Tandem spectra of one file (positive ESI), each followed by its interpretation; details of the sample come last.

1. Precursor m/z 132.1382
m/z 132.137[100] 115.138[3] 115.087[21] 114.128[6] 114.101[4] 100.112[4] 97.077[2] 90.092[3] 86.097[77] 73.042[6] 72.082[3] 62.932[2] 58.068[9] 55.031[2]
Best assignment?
C7H18NO+; most likely C7H17NO as [M+H]+. No structure assigned. Class: Organonitrogen compounds. tR 0.1 min.
Peaks: 132.137 precursor | 114.128 C7H16N+ (loss of H2O) | 100.112 C6H14N+ (loss of CH4O) | 90.092 C4H12NO+ (loss of C3H6) | 86.097 C5H12N+ (loss of C2H6O) | 72.082 C4H10N+ (loss of C3H8O)

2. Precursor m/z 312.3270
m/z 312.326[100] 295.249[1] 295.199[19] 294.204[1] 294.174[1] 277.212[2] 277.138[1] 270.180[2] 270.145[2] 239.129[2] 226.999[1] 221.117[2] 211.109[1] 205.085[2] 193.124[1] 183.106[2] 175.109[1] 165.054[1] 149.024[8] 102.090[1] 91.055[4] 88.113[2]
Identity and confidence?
Unassigned. tR 4.9 min.

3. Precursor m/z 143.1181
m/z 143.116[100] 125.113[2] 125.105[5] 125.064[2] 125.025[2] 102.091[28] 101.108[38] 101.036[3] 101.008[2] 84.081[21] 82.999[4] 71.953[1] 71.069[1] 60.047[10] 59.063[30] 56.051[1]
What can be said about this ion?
Ion formula C7H15N2O+; adduct and structure open. tR 1.1 min.
Peaks: 143.116 precursor | 102.091 C5H12NO+ (loss of C2H3N) | 101.108 C5H13N2+ (loss of C2H2O) | 84.081 C5H10N+ (loss of C2H5NO)

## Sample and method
Organism or sample type: Mus musculus
Study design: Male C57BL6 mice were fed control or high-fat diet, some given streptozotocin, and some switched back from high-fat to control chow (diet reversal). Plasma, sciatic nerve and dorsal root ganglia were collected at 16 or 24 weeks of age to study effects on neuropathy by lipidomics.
Strain: C57BL/6
Time: 24 weeks of age
Material: sciatic nerve
Treatment: high-fat diet, diet reversed to control
Dataset: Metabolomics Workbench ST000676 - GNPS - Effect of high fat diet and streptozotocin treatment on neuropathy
